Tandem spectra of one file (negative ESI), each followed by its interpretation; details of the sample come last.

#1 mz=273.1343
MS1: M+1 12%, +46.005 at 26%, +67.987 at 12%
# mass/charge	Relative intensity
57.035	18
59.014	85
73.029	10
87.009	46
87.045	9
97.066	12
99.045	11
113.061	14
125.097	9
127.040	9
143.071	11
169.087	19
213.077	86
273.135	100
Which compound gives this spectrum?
Composition C13H21O6-; not identified further. Elutes at 8.7 min. Energy setting: 30.
Peak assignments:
- 57.035 C3H5O-
- 59.014 C2H3O2-
- 73.029 C3H5O2-
- 87.009 C3H3O3- loss of C10H18O3
- 87.045 C4H7O2- loss of C9H14O4
- 97.066 C6H9O- loss of C7H12O5
- 99.045 C5H7O2- loss of C8H14O4
- 113.061 C6H9O2- loss of C7H12O4
- 125.097 C8H13O- loss of C5H8O5
- 127.040 C6H7O3- loss of C7H14O3
- 143.071 C7H11O3- loss of C6H10O3
- 169.087 C9H13O3- loss of C4H8O3
- 213.077 C10H13O5- loss of C3H8O
- 273.135 C13H21O6- (precursor)

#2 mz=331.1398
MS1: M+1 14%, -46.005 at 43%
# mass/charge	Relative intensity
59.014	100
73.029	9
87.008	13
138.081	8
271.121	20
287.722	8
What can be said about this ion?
Composition C15H23O8-; not identified further. Elutes at 8.7 min. Energy setting: 30.
Peak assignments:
- 59.014 C2H3O2-
- 73.029 C3H5O2-
- 87.008 C3H3O3-

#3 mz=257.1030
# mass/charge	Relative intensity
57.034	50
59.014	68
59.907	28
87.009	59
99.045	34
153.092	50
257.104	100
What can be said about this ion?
Composition C12H17O6-; not identified further. Elutes at 8.7 min. Energy setting: 30.
Peak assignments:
- 57.034 C3H5O-
- 59.014 C2H3O2- loss of C10H14O4
- 87.009 C3H3O3- loss of C9H14O3
- 99.045 C5H7O2- loss of C7H10O4
- 153.092 C9H13O2- loss of C3H4O4
- 257.104 C12H17O6- (precursor)

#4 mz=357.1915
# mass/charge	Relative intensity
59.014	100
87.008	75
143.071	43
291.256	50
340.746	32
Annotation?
Composition C18H29O7-; not identified further. Elutes at 8.7 min. Energy setting: 30.
Peak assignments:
- 59.014 C2H3O2-
- 87.008 C3H3O3-
- 143.071 C7H11O3-

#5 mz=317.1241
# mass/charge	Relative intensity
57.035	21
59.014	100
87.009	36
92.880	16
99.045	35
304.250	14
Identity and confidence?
Composition C14H21O8-; not identified further. Elutes at 8.7 min. Energy setting: 30.
Peak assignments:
- 57.035 C3H5O-
- 59.014 C2H3O2-
- 87.009 C3H3O3-
- 99.045 C5H7O2-

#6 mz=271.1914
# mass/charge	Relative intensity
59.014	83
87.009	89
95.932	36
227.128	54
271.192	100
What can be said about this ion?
Composition C15H27O4-; not identified further. Elutes at 8.7 min. Energy setting: 30.
Peak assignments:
- 59.014 C2H3O2-
- 87.009 C3H3O3- loss of C12H24O
- 227.128 C12H19O4- loss of C3H8
- 271.192 C15H27O4- (precursor)

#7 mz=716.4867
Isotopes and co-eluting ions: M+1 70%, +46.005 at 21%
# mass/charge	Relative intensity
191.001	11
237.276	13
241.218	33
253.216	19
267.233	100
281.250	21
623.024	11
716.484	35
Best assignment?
Unknown. Elutes at 8.7 min. Energy setting: 30.

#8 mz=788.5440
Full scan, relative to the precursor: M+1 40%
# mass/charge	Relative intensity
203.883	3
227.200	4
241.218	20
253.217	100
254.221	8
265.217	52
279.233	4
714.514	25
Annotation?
Ion C42H79NO10P-, likely [M+CH3COO]- of C40H76NO8P; structure open. Likely class: Glycerophospholipids. Elutes at 8.7 min. Energy setting: 30.
Peak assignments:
- 241.218 C15H29O2-
- 253.217 C16H29O2-
- 265.217 C17H29O2-
- 279.233 C18H31O2-

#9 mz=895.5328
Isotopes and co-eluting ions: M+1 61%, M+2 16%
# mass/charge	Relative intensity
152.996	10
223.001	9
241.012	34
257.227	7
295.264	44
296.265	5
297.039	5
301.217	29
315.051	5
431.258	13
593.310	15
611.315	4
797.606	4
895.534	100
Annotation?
Lipid: PI 19:1_20:5 (C48H81O13P, [M-H]-). Elutes at 8.7 min. Energy setting: 30.
Peak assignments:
- 152.996 C3H6O5P-
- 223.001 C6H8O7P-
- 241.012 C6H10O8P-
- 257.227 C19H29-
- 295.264 C19H35O2-
- 297.039 C9H14O9P-
- 301.217 C20H29O2-
- 315.051 C16H11O7-
- 431.258 C29H35O3-
- 593.310 C28H50O11P-
- 895.534 C48H80O13P- (precursor)

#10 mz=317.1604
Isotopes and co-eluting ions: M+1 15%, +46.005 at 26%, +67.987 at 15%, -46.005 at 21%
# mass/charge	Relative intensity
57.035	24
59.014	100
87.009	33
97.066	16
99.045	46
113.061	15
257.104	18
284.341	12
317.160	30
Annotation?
Composition C15H25O7-; not identified further. Elutes at 8.7 min. Energy setting: 30.
Peak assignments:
- 57.035 C3H5O-
- 59.014 C2H3O2-
- 87.009 C3H3O3-
- 97.066 C6H9O-
- 99.045 C5H7O2-
- 113.061 C6H9O2-
- 317.160 C15H25O7- (precursor)

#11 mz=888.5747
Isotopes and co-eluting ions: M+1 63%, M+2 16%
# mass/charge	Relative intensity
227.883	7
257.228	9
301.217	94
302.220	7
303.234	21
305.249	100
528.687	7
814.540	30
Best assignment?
Level 3: PC 20:3_20:5 | C48H80NO8P | [M+CH3COO]-. Elutes at 8.7 min. Energy setting: 30.
Peak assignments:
- 257.228 C19H29-
- 301.217 C20H29O2-
- 305.249 C20H33O2-
- 814.540 C47H77NO8P- loss of C3H6O2

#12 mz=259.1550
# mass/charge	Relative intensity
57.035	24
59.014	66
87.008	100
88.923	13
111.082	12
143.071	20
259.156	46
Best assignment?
Composition C13H23O5-; not identified further. Elutes at 8.7 min. Energy setting: 30.
Peak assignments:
- 57.035 C3H5O-
- 59.014 C2H3O2-
- 87.008 C3H3O3- loss of C10H20O2
- 111.082 C7H11O- loss of C6H12O4
- 143.071 C7H11O3- loss of C6H12O2
- 259.156 C13H23O5- (precursor)

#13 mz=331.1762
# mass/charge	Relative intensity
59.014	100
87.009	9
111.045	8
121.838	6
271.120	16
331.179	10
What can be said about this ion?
Composition C16H27O7-; not identified further. Elutes at 8.7 min. Energy setting: 30.
Peak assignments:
- 59.014 C2H3O2-
- 87.009 C3H3O3-
- 111.045 C6H7O2-
- 271.120 C13H19O6- loss of C3H8O
- 331.179 C16H27O7- (precursor)

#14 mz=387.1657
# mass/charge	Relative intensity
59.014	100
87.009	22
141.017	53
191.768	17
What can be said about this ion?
Composition C18H27O9-; not identified further. Elutes at 8.7 min. Energy setting: 30.
Peak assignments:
- 59.014 C2H3O2-
- 87.009 C3H3O3-

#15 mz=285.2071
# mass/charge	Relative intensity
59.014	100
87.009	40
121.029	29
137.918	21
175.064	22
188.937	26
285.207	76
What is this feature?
Composition C16H29O4-; not identified further. Elutes at 8.7 min. Energy setting: 30.
Peak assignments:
- 59.014 C2H3O2-
- 87.009 C3H3O3- loss of C13H26O
- 121.029 C7H5O2- loss of C9H24O2
- 285.207 C16H29O4- (precursor)

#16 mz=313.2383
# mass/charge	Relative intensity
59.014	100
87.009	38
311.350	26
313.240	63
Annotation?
Composition C18H33O4-; not identified further. Elutes at 8.7 min. Energy setting: 30.
Peak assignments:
- 59.014 C2H3O2-
- 87.009 C3H3O3-
- 313.240 C18H33O4- (precursor)

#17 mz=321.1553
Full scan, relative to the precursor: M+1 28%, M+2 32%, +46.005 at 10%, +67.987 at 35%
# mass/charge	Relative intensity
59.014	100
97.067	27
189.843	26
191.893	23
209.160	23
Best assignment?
Composition C14H25O8-; not identified further. Elutes at 8.7 min. Energy setting: 30.
Peak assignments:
- 59.014 C2H3O2-
- 97.067 C6H9O-

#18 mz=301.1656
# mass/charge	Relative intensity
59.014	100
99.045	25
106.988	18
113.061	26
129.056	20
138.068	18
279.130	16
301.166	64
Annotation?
Composition C15H25O6-; not identified further. Elutes at 8.7 min. Energy setting: 30.
Peak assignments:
- 59.014 C2H3O2-
- 99.045 C5H7O2-
- 113.061 C6H9O2- loss of C9H16O4
- 129.056 C6H9O3- loss of C9H16O3
- 138.068 C8H10O2-•
- 301.166 C15H25O6- (precursor)

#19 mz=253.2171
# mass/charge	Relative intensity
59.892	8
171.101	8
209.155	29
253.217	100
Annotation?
Composition C16H29O2-; not identified further. Elutes at 8.7 min. Energy setting: 30.
Peak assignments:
- 209.155 C13H21O2- loss of C3H8
- 253.217 C16H29O2- (precursor)

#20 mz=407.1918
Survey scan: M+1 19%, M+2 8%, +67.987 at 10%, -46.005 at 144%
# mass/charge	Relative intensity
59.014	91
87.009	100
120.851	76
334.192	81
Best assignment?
Composition C18H31O10-; not identified further. Elutes at 8.7 min. Energy setting: 30.
Peak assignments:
- 59.014 C2H3O2-
- 87.009 C3H3O3-

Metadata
Organism: Caenorhabditis elegans
Acquired on: Thermo Orbitrap ID-X Tribrid
Material: whole worms (day 1 adults)
Genotype: osm-8(dr170) mutant
Medium: NGM plates with OP50, 51 mM NaCl
Method: negative mode lipidomics, C18
Time: day 1 adult
Sample metadata: sample source: C.Elegans tissue
Dataset: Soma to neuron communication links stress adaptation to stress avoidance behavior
